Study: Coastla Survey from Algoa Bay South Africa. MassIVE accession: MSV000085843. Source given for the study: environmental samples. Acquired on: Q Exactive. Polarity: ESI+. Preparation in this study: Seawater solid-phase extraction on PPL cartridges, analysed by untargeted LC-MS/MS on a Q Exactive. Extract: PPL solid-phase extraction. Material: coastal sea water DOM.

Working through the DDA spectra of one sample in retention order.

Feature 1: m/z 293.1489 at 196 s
strong (>30%): 293.150 [precursor]
medium (5-30%): 124.076 [C7H10NO+] 136.075 [C8H10NO+] 248.127 257.128 275.103 275.139 [C15H19N2O3+] 276.123 [C15H18NO4+]
weak (<5%): 86.097 [C5H12N+] 138.091 [C8H12NO+] 150.092 [C9H12NO+] 230.117 [C14H16NO2+] 231.113 [C13H15N2O2+] 231.150 [C14H19N2O+] 232.133 [C14H18NO2+] 243.113 [C14H15N2O2+] 247.146 261.124 [C14H17N2O3+]
Result: Composition C15H21N2O4+; not identified further. Estimated probability 1.00.

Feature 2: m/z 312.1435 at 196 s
strong (>30%): 101.060 248.128 [C14H18NO3+] 266.138 [C14H20NO4+] 312.145 [precursor]
medium (5-30%): 80.050 [C5H6N+] 88.040 [C3H6NO2+] 95.086 [C7H11+] 126.055 [C6H8NO2+] 133.101 [C10H13+] 145.049 152.070 [C8H10NO2+] 161.096 [C11H13O+] 175.111 [C12H15O+] 193.122 [C12H17O2+] 202.122 [C13H16NO+] 203.107 [C13H15O2+] 220.133 [C13H18NO2+] 294.135 [C15H20NO5+]
Result: [M+H]+ of C15H21NO6. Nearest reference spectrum 3-Pyrrolidineacetic acid, 2-carboxy-4-[(1Z,3E,5R)-5-carboxy-1-methyl-1,3-hexadien-1-yl]-, (2S,3S,4S)-, CC(=CC=CC(C)C(=O)O)C1CNC(C(=O)O)C1CC(=O)O; the fit is partial, so an isomer is as likely. Compound class: Organic acids and derivatives > Carboxylic acids and derivatives.

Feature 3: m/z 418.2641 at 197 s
strong (>30%): 89.060 [C4H9O2+] 133.086 [C6H13O3+] 401.238 [C17H37O10+]
medium (5-30%): 87.045 [C4H7O2+] 101.060 [C5H9O2+] 145.086 [C7H13O3+] 151.096 [C6H15O4+] 177.112 [C8H17O4+] 195.123 [C8H19O5+] 207.122 [C9H19O5+]
weak (<5%): 99.044 107.071 163.096 [C7H15O4+] 189.112 [C9H17O4+] 239.149 251.149 295.174 313.184
Result: Likely formula C17H36O10 ([M+NH4]+, ion C17H40NO10+). Likely class: Glycerolipids. Estimated probability 1.00.
Chance of each structure for C17H36O10 [M+NH4]+: OCCOCCOCCOCCOCCOCC(O)COCCOCCO (in silico) 0.08; OCCOCCOCCOCCOCC(O)COCCOCCOCCO (in silico) 0.07; other 0.85

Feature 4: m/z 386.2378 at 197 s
strong (>30%): 87.045 [C4H7O2+] 89.060 [C4H9O2+] 103.039 [C4H7O3+] 133.086 [C6H13O3+] 341.180 [C14H29O9+]
medium (5-30%): 86.097 131.070 [C6H11O3+] 147.065 [C6H11O4+] 175.097 [C8H15O4+] 177.112 [C8H17O4+] 207.123 [C9H19O5+] 235.117 239.149 [C10H23O6+] 287.128 333.134 351.107 351.145 386.238 [precursor]
Result: Likely formula C16H32O9 ([M+NH4]+, ion C16H36NO9+). Estimated probability 0.93.
Chance of each structure for C16H32O9 [M+NH4]+: CCOC(=O)COCCOCCOCCOCCOCCOCCO 0.14; other 0.86

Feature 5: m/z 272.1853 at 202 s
strong (>30%): 204.123 [C9H18NO4+] 272.186 [precursor]
medium (5-30%): 86.061 [C4H8NO+] 87.045 [C4H7O2+] 98.060 [C5H8NO+] 101.060 [C5H9O2+] 104.071 [C4H10NO2+] 140.107 [C8H14NO+] 168.102 [C9H14NO2+]
weak (<5%): 85.065 86.097 100.076 202.107 237.111 254.175 255.124
Result: Tentative composition C14H26NO4+. Estimated probability 0.80.

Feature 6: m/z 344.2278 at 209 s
strong (>30%): 89.060 [C4H9O2+ (*CCOCCO)] 133.086 [C6H13O3+ (*CCOCCOCCO)] 327.201 [C14H31O8+]
medium (5-30%): 177.112 [C8H17O4+ (*CCOCCOCCOCCO)] 291.122 309.133
weak (<5%): 86.097 87.045 [C4H7O2+] 239.149 [C10H23O6+ (*OCCOCCOCCOCCOCCO)] 245.117 283.175 303.125 327.144
Result: C14H30O8, seen as [M+NH4]+; assigned to heptaethylene glycol, OCCOCCOCCOCCOCCOCCOCCO. Likely class: Organooxygen compounds. Estimated probability 0.94.
Chance of each structure for C14H30O8 [M+NH4]+: heptaethylene glycol, OCCOCCOCCOCCOCCOCCOCCO 0.94; other 0.06

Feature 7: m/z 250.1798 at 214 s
strong (>30%): 91.055 [C7H7+] 250.180 [precursor]
medium (5-30%): 158.118 [C8H16NO2+] 215.091
weak (<5%): 84.081 87.045 [C4H7O2+] 107.086 110.097 [C7H12N+] 121.101 [C9H13+] 122.096 [C8H12N+] 138.091 149.096 157.049 167.106 204.102 204.139 232.096 232.133
Result: Likely formula C15H23NO2 ([M+H]+, ion C15H24NO2+). Estimated probability 0.80.

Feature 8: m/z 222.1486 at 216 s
strong (>30%): 222.149 [precursor]
medium (5-30%): 79.055 [C6H7+] 99.045 [C5H7O2+] 107.086 [C8H11+] 108.081 [C7H10N+] 122.097 [C8H12N+] 150.091 [C9H12NO+] 179.107 [C11H15O2+] 204.138 [C13H18NO+]
weak (<5%): 80.050 [C5H6N+] 105.070 [C8H9+] 106.066 [C7H8N+] 124.112 [C8H14N+] 133.065 [C9H9O+] 176.143 [C12H18N+] 194.154 [C12H20NO+] 204.101 205.122 [C13H17O2+]
Result: Composition C13H20NO2+; not identified further. Estimated probability 1.00.

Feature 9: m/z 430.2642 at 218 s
strong (>30%): 87.045 [C4H7O2+] 89.060 [C4H9O2+] 103.039 [C4H7O3+] 133.086 [C6H13O3+] 385.207 [C16H33O10+]
medium (5-30%): 86.097 113.060 [C6H9O2+] 131.070 [C6H11O3+] 147.065 [C6H11O4+] 167.071 [C9H11O3+] 175.097 [C8H15O4+] 177.112 [C8H17O4+] 184.073 [C9H12O4+•] 201.113 [C10H17O4+] 235.118 [C10H19O6+] 331.154 377.160 395.175
Result: Composition C18H40NO10+; not identified further. Estimated probability 0.98.

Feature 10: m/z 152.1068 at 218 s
strong (>30%): 111.081 [C7H11O+] 137.083 [C8H11NO+•] 152.107 [precursor]
medium (5-30%): 107.086 [C8H11+] 124.112 [C8H14N+]
weak (<5%): 79.055 81.070 83.086 91.055 93.070 [C7H9+] 96.045 109.065 [C7H9O+] 109.089 110.060 [C6H8NO+] 110.097 [C7H12N+] 134.096 [C9H12N+] 135.044 135.080 [C9H11O+]
Result: Composition C9H14NO+; not identified further. Estimated probability 1.00.

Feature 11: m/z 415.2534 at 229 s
strong (>30%): 89.060 [C4H9O2+] 133.086 [C6H13O3+]
medium (5-30%): 87.045 [C4H7O2+] 177.112 [C8H17O4+]
Result: Tentative: Nonaethylene glycol (C18H38O10, [M+H]+), C(COCCO)OCCOCCOCCOCCOCCOCCOCCO, or a close isomer. (Organic oxygen compounds > Organooxygen compounds)

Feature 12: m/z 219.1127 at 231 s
strong (>30%): 159.092 [C10H11N2+] 160.076 [C10H10NO+] 177.102 [C10H13N2O+] 219.114 [precursor]
medium (5-30%): 132.081 [C9H10N+] 201.103 [C12H13N2O+]
weak (<5%): 130.065 132.045 [C8H6NO+] 174.091 201.140 202.087 [C12H12NO2+]
Result: Level 3: related to the [M+H]+ ion of C5:0 Serotonin, CCCCC(=O)NCCc1c[nH]c2ccc(O)cc12, with -C3H6 (-42.0470 Da). Likely C12H14N2O2, observed as [M+H]+. The scaffold is a hypothesis.

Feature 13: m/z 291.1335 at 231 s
strong (>30%): 245.129 [C14H17N2O2+] 291.133 [precursor]
medium (5-30%): 124.076 [C7H10NO+] 202.123 [C13H16NO+] 215.118 [C13H15N2O+] 228.101 [C14H14NO2+] 230.120 243.043 246.112 [C14H16NO3+] 259.108 [C14H15N2O3+] 273.123 [C15H17N2O3+] 273.156 274.107 [C15H16NO4+]
weak (<5%): 109.065 [C7H9O+] 133.101 [C10H13+] 136.076 [C8H10NO+] 138.091 [C8H12NO+] 200.107 [C13H14NO+]
Result: Composition C15H19N2O4+; not identified further. Estimated probability 1.00.

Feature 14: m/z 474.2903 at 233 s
strong (>30%): 87.045 [C4H7O2+] 89.060 [C4H9O2+] 103.039 [C4H7O3+] 133.086 [C6H13O3+]
medium (5-30%): 83.050 [C5H7O+] 86.097 97.065 [C6H9O+] 113.060 [C6H9O2+] 131.070 [C6H11O3+] 147.065 [C6H11O4+] 175.097 [C8H15O4+] 177.113 [C8H17O4+] 191.092 [C8H15O5+] 235.117 [C10H19O6+] 327.201 [C14H31O8+] 429.233 [C18H37O11+] 439.158 474.289 [precursor]
Result: Composition C20H44NO11+; not identified further. Estimated probability 0.99.

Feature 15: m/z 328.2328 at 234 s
strong (>30%): 89.060 [C4H9O2+] 117.055 [C5H9O3+] 133.086 [C6H13O3+]
medium (5-30%): 87.045 [C4H7O2+] 103.076 [C5H11O2+] 147.102 [C7H15O3+] 177.112 [C8H17O4+] 191.128 195.123 [C8H19O5+] 253.164 [C11H25O6+] 293.139 311.205
weak (<5%): 103.039 [C4H7O3+] 151.096 [C6H15O4+] 209.138 275.129 311.113 311.172
Result: Likely formula C14H30O7 ([M+NH4]+, ion C14H34NO7+). Estimated probability 0.98.
Chance of each structure for C14H30O7 [M+NH4]+: OCCCOCCOCCOCCOCCOCCCO 0.10; OCCCOCCCOCCOCCOCCOCCO (in silico) 0.05; CC(O)COC(C)COCCOCCOCCOCCO (in silico) 0.04; other 0.81

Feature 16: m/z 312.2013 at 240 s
strong (>30%): 87.045 [C4H7O2+]
medium (5-30%): 131.070 [C6H11O3+] 175.096 263.148 [C12H23O6+] 312.201 [precursor]
weak (<5%): 89.060 [C4H9O2+] 157.086 280.175 [C12H26NO6+]
Result: Likely formula C13H26O7 ([M+NH4]+, ion C13H30NO7+). Likely class: Organooxygen compounds. Estimated probability 0.99.
Chance of each structure for C13H26O7 [M+NH4]+: COCCOCCOCCOCCOCCOC(C)=O 0.18; 2-methoxy-1,4,7,10,13,16-hexaoxacyclooctadecane, COC1COCCOCCOCCOCCOCCO1 0.07; COCCOCCOCCOCCOCCOCC=O 0.03; other 0.72

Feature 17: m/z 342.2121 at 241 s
strong (>30%): 87.045 [C4H7O2+]
medium (5-30%): 89.060 [C4H9O2+] 103.039 [C4H7O3+] 117.055 [C5H9O3+] 133.086 [C6H13O3+] 208.119 [C8H18NO5+] 250.130 256.191 307.119 324.167 325.127 342.209
weak (<5%): 279.123 289.107 289.144 307.155 310.152 325.192
Result: Likely formula C14H28O8 ([M+NH4]+, ion C14H32NO8+). Estimated probability 0.93.

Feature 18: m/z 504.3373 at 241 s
strong (>30%): 89.060 [C4H9O2+] 133.086 [C6H13O3+]
medium (5-30%): 87.045 [C4H7O2+] 177.112 [C8H17O4+] 459.280 [C20H43O11+] 504.339 [precursor]
weak (<5%): 131.070 175.097 221.138 [C10H21O5+] 283.175 327.201 371.227 415.254
Result: Likely formula C22H46O11 ([M+NH4]+, ion C22H50NO11+). Likely class: Organooxygen compounds. Estimated probability 0.94.
Chance of each structure for C22H46O11 [M+NH4]+: CCOCCOCCOCCOCCOCCOCCOCCOCCOCCOCCO 0.62; OCCOCCOCCOCCOCCCCOCCOCCOCCOCCOCCO 0.03; other 0.35

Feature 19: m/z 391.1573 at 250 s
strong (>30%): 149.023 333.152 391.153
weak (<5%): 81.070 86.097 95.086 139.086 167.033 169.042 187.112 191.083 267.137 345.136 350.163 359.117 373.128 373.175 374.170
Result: Not annotated.

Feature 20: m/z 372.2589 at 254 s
strong (>30%): 89.060 [C4H9O2+] 133.086 [C6H13O3+]
medium (5-30%): 87.045 [C4H7O2+] 103.076 [C5H11O2+] 117.055 [C5H9O3+] 147.101 [C7H15O3+] 177.112 [C8H17O4+] 191.128 [C9H19O4+] 239.149 [C10H23O6+] 291.123 309.133 319.117 319.154 337.128 337.165 355.138 355.233 [C16H35O8+] 372.256 [precursor]
Result: Likely formula C16H34O8 ([M+NH4]+, ion C16H38NO8+). Estimated probability 0.95.

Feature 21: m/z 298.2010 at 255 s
strong (>30%): 85.065 [C5H9O+] 87.045 [C4H7O2+] 104.071 [C4H10NO2+] 127.075 [C7H11O2+] 230.139 [C11H20NO4+] 298.201 [precursor]
medium (5-30%): 81.070 [C6H9+] 86.061 [C4H8NO+] 89.060 98.061 [C5H8NO+] 103.076 [C5H11O2+] 109.065 [C7H9O+] 116.071 [C5H10NO2+] 117.055 [C5H9O3+] 147.102 [C7H15O3+] 172.133 [C9H18NO2+] 263.127 281.140
Result: Composition C16H28NO4+; not identified further. Estimated probability 0.99.

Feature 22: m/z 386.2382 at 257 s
strong (>30%): 87.045 [C4H7O2+]
medium (5-30%): 89.060 [C4H9O2+] 103.039 [C4H7O3+] 117.055 [C5H9O3+] 133.086 [C6H13O3+] 351.144 386.239 [precursor]
weak (<5%): 131.070 287.128 305.139 333.134 369.155 369.213 [C16H33O9+]
Result: Likely formula C16H32O9 ([M+NH4]+, ion C16H36NO9+). Estimated probability 0.96.
Chance of each structure for C16H32O9 [M+NH4]+: COC(=O)CCOCCOCCOCCOCCOCCOCCO 0.18; COCCOCCOCCOCCOCCOCCOCC(=O)OC 0.04; COCCOCCOCCOCCOCCOCCOCCC(=O)O 0.03; other 0.75

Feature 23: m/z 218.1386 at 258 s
strong (>30%): 97.065 [C6H9O+] 155.107 [C9H15O2+]
medium (5-30%): 95.086 [C7H11+] 113.096 [C7H13O+] 115.076 [C6H11O2+] 201.112 [C10H17O4+]
weak (<5%): 143.070 [C7H11O3+]
Result: Composition C10H20NO4+; not identified further. Estimated probability 1.00.

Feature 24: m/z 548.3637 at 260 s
strong (>30%): 89.060 [C4H9O2+] 103.039 [C4H7O3+] 133.086 [C6H13O3+]
medium (5-30%): 87.045 [C4H7O2+] 103.076 [C5H11O2+] 131.070 [C6H11O3+] 147.065 [C6H11O4+] 177.112 [C8H17O4+] 184.073 503.304
weak (<5%): 86.097 99.044 113.060 [C6H9O2+] 120.081 191.091 221.138 235.117 [C10H19O6+] 548.365 [precursor]
Result: Likely formula C24H50O12 ([M+NH4]+, ion C24H54NO12+). Estimated probability 0.93.

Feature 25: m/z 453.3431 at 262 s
strong (>30%): 114.092 [C6H12NO+] 209.165 [C12H21N2O+] 322.249 [C18H32N3O2+] 435.333 [C24H43N4O3+] 453.343 [precursor]
medium (5-30%): 96.081 [C6H10N+] 113.108 [C6H13N2+] 226.191 [C12H24N3O+] 227.175 [C12H23N2O2+] 228.159 [C12H22NO3+] 340.259 [C18H34N3O3+]
weak (<5%): 81.034 [C5H5O+] 87.045 139.075 167.070 [C9H11O3+] 208.181 321.264 339.275 [C18H35N4O2+]
Result: Composition C24H45N4O4+; not identified further. Likely class: Lactams. Estimated probability 0.99.

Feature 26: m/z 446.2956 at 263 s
strong (>30%): 89.060 [C4H9O2+] 103.076 [C5H11O2+] 133.086 [C6H13O3+]
medium (5-30%): 87.045 [C4H7O2+] 147.102 [C7H15O3+] 177.112 [C8H17O4+] 429.269 [C19H41O10+]
weak (<5%): 86.097 131.070 221.139 405.153 411.161 428.178
Result: Likely formula C19H40O10 ([M+NH4]+, ion C19H44NO10+). Estimated probability 0.98.
Chance of each structure for C19H40O10 [M+NH4]+: nonaethylene glycol monomethyl ether, COCCOCCOCCOCCOCCOCCOCCOCCOCCO 0.50; other 0.50

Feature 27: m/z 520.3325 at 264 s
strong (>30%): 89.060 [C4H9O2+ (*CCOCCO)] 133.086 [C6H13O3+ (*CCOCCOCCO)]
medium (5-30%): 87.045 [C4H7O2+] 177.112 [C8H17O4+ (*CCOCCOCCOCCO)] 503.306 [C22H47O12+]
weak (<5%): 131.070 [C6H11O3+] 175.096 [C8H15O4+] 221.138 [C10H21O5+ (*CCOCCOCCOCCOCCO)] 283.176
Result: C22H46O12, seen as [M+NH4]+. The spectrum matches undecaethylene glycol, OCCOCCOCCOCCOCCOCCOCCOCCOCCOCCOCCO (MSI level 2). Compound class: Organic oxygen compounds > Organooxygen compounds.

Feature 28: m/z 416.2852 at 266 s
strong (>30%): 89.060 [C4H9O2+] 133.086 [C6H13O3+]
medium (5-30%): 87.045 [C4H7O2+] 103.076 [C5H11O2+] 117.055 [C5H9O3+] 147.102 [C7H15O3+] 177.112 [C8H17O4+] 191.128 [C9H19O4+] 283.175 [C12H27O7+] 399.261
weak (<5%): 101.060 103.039 131.070 195.122 335.150 341.218 363.142 381.154
Result: Likely formula C18H38O9 ([M+NH4]+, ion C18H42NO9+). Likely class: Organooxygen compounds. Estimated probability 0.96.
Chance of each structure for C18H38O9 [M+NH4]+: CC(O)COC(C)COCCOCCOCCOCCOCCOCCO (in silico) 0.13; COCCOCCOCCOCCOCCOCCOCCOCCCO 0.05; COCCOCCOCCOCCOCCOCCOCCOCCOC 0.05; CC(CO)OCC(C)OCCOCCOCCOCCOCCOCCO (in silico) 0.03; other 0.74

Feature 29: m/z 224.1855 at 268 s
strong (>30%): 131.107 [C7H15O2+] 207.159 [C10H23O4+]
medium (5-30%): 117.091 [C6H13O2+]
weak (<5%): 99.081 113.964 141.959 150.091 164.115 175.132 189.148 [C10H21O3+] 206.117
Result: Likely formula C10H22O4 ([M+NH4]+, ion C10H26NO4+). Estimated probability 0.98.
Chance of each structure for C10H22O4 [M+NH4]+: COCC(C)OCC(C)OCC(C)O 0.08; 3-[3-(3-methoxypropoxy)propoxy]propan-1-ol, COCCCOCCCOCCCO 0.07; 1-[1-(2-methoxypropoxy)propan-2-yloxy]propan-2-ol, COC(C)COCC(C)OCC(C)O 0.07; 1-[2-(2-methoxypropoxy)propoxy]propan-2-ol, COC(C)COC(C)COCC(C)O 0.03; other 0.75
